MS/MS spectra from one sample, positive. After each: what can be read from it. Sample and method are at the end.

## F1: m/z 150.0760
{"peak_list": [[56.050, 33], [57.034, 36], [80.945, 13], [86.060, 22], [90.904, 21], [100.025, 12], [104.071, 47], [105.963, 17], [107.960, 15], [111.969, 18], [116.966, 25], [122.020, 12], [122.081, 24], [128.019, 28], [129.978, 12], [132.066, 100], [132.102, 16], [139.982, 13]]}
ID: Ion C5H12NO4+, likely [M+H]+ of C5H11NO4; structure open. (p = 0.93). It comes off at 842 s.

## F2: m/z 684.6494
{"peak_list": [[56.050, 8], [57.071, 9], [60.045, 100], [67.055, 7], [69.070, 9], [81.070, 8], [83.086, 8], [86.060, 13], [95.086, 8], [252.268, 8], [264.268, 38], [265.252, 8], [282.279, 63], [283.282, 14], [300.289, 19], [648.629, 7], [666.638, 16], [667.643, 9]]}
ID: Ion C42H86NO5+, likely [M+H]+ of C42H85NO5; structure open. Likely class: Sphingolipids. (p = 0.99). It comes off at 812 s.

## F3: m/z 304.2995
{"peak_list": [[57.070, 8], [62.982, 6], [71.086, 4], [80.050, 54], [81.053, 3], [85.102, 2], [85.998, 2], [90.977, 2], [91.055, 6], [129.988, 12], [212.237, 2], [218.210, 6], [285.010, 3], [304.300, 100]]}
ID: [M]+ of C21H38N: Cetylpyridinium, CCCCCCCCCCCCCCCC[n+]1ccccc1, or an isomer much like it. (p = 0.92). It comes off at 812 s.
Chance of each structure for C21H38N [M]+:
Cetylpyridinium, CCCCCCCCCCCCCCCC[n+]1ccccc1 (0.92)
something else (0.08)

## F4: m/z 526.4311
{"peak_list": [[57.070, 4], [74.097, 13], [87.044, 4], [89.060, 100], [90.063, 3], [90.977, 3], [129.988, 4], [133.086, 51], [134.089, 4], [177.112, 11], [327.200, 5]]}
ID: Ion C27H60NO8+, likely [M+NH4]+ of C27H56O8; structure open. (p = 0.95). It comes off at 806 s.
Chance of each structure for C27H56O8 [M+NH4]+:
CCCCCCCCCCCCCOCCOCCOCCOCCOCCOCCOCCO (0.19)
CCCCCCCCCCCC(C)OCCOCCOCCOCCOCCOCCOCCO (in silico) (0.10)
something else (0.71)

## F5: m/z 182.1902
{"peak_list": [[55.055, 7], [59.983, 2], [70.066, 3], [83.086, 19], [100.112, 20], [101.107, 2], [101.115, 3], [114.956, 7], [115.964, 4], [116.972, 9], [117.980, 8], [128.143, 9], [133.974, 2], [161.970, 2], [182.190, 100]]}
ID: Composition C12H24N+; not identified further. Likely class: Organonitrogen compounds. (p = 1.00). It comes off at 802 s.

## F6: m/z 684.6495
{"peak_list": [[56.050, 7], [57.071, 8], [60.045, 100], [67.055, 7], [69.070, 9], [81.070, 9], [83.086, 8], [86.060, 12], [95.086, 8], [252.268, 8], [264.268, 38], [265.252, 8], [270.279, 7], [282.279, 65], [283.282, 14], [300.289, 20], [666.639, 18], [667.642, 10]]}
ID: Ion C42H86NO5+, likely [M+H]+ of C42H85NO5; structure open. Likely class: Sphingolipids. (p = 0.99). It comes off at 806 s.

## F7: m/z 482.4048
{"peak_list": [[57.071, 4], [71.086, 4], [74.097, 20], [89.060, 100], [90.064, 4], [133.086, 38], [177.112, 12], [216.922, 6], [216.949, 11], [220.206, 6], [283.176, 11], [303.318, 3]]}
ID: Composition C25H56NO7+; not identified further. Likely class: Organooxygen compounds. (p = 0.95). It comes off at 808 s.

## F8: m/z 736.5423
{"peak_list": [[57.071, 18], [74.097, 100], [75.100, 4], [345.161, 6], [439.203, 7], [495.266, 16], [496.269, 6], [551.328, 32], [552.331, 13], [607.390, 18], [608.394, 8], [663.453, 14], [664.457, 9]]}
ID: Unassigned. It comes off at 809 s.

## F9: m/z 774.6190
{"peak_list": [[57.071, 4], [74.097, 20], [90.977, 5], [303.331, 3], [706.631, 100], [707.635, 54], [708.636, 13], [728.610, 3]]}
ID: Not annotated. It comes off at 807 s.

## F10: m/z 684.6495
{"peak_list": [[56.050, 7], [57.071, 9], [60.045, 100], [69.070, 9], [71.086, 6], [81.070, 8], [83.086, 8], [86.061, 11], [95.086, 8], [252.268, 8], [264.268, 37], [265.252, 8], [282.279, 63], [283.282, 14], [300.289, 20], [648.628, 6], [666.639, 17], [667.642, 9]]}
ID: Ion C42H86NO5+, likely [M+H]+ of C42H85NO5; structure open. (p = 0.99). It comes off at 801 s.

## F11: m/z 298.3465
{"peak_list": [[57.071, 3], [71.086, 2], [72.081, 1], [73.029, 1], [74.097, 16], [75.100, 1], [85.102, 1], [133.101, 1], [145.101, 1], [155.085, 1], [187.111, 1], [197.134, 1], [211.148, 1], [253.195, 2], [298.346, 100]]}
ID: Composition C20H44N+; not identified further. (p = 1.00). It comes off at 801 s.

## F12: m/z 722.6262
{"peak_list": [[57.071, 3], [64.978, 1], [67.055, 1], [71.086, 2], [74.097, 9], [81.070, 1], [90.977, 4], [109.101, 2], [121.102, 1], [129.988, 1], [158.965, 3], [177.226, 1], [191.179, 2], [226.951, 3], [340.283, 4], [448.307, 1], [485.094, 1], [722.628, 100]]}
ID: Composition C42H85NNaO6+; not identified further. This ion alone may not settle the call. (p = 0.94). It comes off at 814 s.

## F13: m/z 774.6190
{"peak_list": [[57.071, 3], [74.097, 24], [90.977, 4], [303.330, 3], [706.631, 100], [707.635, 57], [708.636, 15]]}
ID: No confident match or formula. It comes off at 801 s.

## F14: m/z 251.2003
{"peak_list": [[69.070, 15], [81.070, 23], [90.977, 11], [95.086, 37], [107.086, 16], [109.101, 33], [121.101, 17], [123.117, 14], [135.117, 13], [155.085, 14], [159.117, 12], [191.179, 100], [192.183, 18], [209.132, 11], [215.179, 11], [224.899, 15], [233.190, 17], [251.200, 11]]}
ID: Ion C16H27O2+, likely [M+H]+ of C16H26O2; structure open. (p = 0.95). It comes off at 833 s.
Chance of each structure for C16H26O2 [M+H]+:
Sclareolide, CC1(C)CCCC2(C)C1CCC1(C)OC(=O)CC12 (0.37)
CC1CCC2C(C)(C)CCCC23CC(=O)OC13C (0.04)
CC1CC2C(C)(C)CCCC2(C)C2CC(=O)OC12 (0.04)
CC1CCCC2(C)C1CCC(C)C21CCC(=O)O1 (0.03)
something else (0.52)

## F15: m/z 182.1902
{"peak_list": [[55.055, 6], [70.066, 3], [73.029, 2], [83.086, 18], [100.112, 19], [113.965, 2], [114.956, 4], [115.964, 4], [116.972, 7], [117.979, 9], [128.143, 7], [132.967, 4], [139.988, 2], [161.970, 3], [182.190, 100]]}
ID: Composition C12H24N+; not identified further. Likely class: Organonitrogen compounds. (p = 1.00). It comes off at 810 s.

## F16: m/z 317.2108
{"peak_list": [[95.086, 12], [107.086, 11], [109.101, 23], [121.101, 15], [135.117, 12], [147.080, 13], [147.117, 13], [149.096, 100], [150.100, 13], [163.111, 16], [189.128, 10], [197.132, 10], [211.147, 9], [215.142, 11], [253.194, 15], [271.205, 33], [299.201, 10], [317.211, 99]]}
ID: Ion C20H29O3+, likely [M+H]+ of C20H28O3; structure open. Likely class: Prenol lipids. (p = 0.98). It comes off at 834 s.
Chance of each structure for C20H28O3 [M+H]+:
CC(C)C1C=CC2=C(CCC3C(C)(C(=O)O)CCCC23C)C1=O (0.26)
C=CC1(C)CC2CCC3C(C)(C(=O)O)CCCC3(C)C2=CC1=O (0.13)
CC(C)C1=CC2=CCC3C(C)(C(=O)O)CCCC3(C)C2CC1=O (0.11)
C=C1C(=O)C23CCC1CC2C1(C)CCCC(C)(C(=O)O)C1CC3 (0.07)
CC1=CC23CCC4C(C)(C(=O)O)CCCC4(C)C2CC1C(=O)C3 (0.04)
something else (0.39)

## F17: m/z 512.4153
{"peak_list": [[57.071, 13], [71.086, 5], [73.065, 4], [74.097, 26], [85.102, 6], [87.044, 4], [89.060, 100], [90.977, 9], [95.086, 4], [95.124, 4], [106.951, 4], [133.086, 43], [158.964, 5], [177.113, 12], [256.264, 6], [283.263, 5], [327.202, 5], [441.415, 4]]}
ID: Composition C26H58NO8+; not identified further. Likely class: Organooxygen compounds. (p = 0.95). It comes off at 809 s.

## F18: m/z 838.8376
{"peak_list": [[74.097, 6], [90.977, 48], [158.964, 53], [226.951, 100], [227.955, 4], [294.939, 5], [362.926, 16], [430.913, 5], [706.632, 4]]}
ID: Unassigned. It comes off at 813 s.

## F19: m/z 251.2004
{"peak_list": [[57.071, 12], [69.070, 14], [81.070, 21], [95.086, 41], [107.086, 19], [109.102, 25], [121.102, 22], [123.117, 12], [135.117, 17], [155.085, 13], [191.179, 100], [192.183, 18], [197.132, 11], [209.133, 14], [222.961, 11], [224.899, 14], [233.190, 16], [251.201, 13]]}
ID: Ion C16H27O2+, likely [M+H]+ of C16H26O2; structure open. (p = 0.95). It comes off at 838 s.
Chance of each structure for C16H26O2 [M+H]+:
Sclareolide, CC1(C)CCCC2(C)C1CCC1(C)OC(=O)CC12 (0.37)
CC1CCC2C(C)(C)CCCC23CC(=O)OC13C (0.04)
CC1CC2C(C)(C)CCCC2(C)C2CC(=O)OC12 (0.04)
CC1CCCC2(C)C1CCC(C)C21CCC(=O)O1 (0.03)
something else (0.52)

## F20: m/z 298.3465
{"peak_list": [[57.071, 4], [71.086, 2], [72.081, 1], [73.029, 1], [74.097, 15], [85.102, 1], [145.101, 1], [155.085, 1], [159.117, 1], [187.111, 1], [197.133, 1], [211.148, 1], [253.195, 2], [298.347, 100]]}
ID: Composition C20H44N+; not identified further. (p = 1.00). It comes off at 806 s.

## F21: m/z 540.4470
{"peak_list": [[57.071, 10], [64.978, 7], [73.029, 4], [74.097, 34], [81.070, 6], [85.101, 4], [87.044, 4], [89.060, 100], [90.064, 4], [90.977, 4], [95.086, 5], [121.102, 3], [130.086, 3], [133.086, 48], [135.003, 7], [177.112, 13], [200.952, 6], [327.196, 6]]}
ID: Composition C28H62NO8+; not identified further. Likely class: Organooxygen compounds. (p = 0.94). It comes off at 801 s.

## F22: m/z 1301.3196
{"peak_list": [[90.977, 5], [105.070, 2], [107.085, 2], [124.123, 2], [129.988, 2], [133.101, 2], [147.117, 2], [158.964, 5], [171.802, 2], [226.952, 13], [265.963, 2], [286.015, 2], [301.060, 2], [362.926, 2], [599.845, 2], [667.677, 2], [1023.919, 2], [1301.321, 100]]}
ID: Unknown. It comes off at 804 s.

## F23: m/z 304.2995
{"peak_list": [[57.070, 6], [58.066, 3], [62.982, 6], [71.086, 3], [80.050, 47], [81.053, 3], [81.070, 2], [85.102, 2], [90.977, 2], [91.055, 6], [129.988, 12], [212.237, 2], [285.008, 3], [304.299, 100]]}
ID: [M]+ of C21H38N: Cetylpyridinium, CCCCCCCCCCCCCCCC[n+]1ccccc1, or an isomer much like it. Likely class: Pyridines and derivatives. (p = 0.93). It comes off at 805 s.
Chance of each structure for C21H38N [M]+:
Cetylpyridinium, CCCCCCCCCCCCCCCC[n+]1ccccc1 (0.93)
something else (0.07)

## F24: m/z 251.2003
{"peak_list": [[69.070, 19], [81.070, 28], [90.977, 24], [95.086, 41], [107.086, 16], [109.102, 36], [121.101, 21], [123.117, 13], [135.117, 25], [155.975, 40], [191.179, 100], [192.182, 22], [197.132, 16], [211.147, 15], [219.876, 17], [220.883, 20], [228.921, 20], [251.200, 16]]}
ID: Ion C16H27O2+, likely [M+H]+ of C16H26O2; structure open. (p = 0.93). It comes off at 822 s.
Chance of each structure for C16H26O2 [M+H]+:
Sclareolide, CC1(C)CCCC2(C)C1CCC1(C)OC(=O)CC12 (0.36)
CC1CCC2C(C)(C)CCCC23CC(=O)OC13C (0.04)
CC1CC2C(C)(C)CCCC2(C)C2CC(=O)OC12 (0.04)
CC1CCCC2(C)C1CCC(C)C21CCC(=O)O1 (0.03)
something else (0.53)

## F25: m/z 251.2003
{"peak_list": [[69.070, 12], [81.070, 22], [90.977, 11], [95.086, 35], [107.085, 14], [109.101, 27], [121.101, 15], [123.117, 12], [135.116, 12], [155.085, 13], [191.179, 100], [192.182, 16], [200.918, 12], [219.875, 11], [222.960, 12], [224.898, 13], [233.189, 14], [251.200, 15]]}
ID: Ion C16H27O2+, likely [M+H]+ of C16H26O2; structure open. (p = 0.95). It comes off at 828 s.
Chance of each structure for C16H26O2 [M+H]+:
Sclareolide, CC1(C)CCCC2(C)C1CCC1(C)OC(=O)CC12 (0.37)
CC1CCC2C(C)(C)CCCC23CC(=O)OC13C (0.04)
CC1CC2C(C)(C)CCCC2(C)C2CC(=O)OC12 (0.04)
CC1CCCC2(C)C1CCC(C)C21CCC(=O)O1 (0.03)
something else (0.52)

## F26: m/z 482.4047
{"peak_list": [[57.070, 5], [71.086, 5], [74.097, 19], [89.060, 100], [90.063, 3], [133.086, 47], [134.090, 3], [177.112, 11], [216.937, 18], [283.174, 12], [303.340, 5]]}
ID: Ion C25H56NO7+, likely [M+NH4]+ of C25H52O7; structure open. Likely class: Organooxygen compounds. (p = 0.92). It comes off at 802 s.
Chance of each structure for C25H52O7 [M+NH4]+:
CCCCCCCCCCCCCOCCOCCOCCOCCOCCOCCO (0.21)
CCCCCCCCCCCC(C)OCCOCCOCCOCCOCCOCCO (in silico) (0.12)
CC(C)CCCCCCCCCCOCCOCCOCCOCCOCCOCCO (0.03)
something else (0.64)

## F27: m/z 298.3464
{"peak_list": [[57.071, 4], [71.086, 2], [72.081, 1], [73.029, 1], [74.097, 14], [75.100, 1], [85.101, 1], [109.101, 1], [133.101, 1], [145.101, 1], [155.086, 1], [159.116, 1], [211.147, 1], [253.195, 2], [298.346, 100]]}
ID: Composition C20H44N+; not identified further. Likely class: Organonitrogen compounds. (p = 1.00). It comes off at 812 s.

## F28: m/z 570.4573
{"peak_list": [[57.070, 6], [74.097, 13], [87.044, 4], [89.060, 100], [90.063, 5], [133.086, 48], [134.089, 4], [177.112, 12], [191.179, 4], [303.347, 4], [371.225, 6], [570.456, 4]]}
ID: Ion C29H64NO9+, likely [M+NH4]+ of C29H60O9; structure open. Likely class: Organooxygen compounds. (p = 0.93). It comes off at 803 s.
Chance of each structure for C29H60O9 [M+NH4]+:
CCCCCCCCCCCC(C)OCCOCCOCCOCCOCCOCCOCCOCCO (0.26)
CCCCCCCCCCCCCOCCOCCOCCOCCOCCOCCOCCOCCO (0.14)
CCCCCCCCCCC(CC)OCCOCCOCCOCCOCCOCCOCCOCCO (in silico) (0.04)
CCCCCCC(CCCCCC)OCCOCCOCCOCCOCCOCCOCCOCCO (in silico) (0.03)
something else (0.53)

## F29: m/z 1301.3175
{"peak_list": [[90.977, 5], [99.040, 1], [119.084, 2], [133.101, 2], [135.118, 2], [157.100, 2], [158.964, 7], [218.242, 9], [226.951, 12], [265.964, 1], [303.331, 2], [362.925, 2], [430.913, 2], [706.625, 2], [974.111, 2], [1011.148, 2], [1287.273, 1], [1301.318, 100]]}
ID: No annotation. It comes off at 810 s.

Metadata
Source given for the study: environmental samples
MS platform: Q Exactive HF
Preparation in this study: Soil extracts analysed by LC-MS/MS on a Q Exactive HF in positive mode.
This injection: setting: forest; material: forest soil; method: positive mode LC-MS/MS, Q Exactive HF
Dataset: Tuebingen Forest Soil Meta-Metabolome
MassIVE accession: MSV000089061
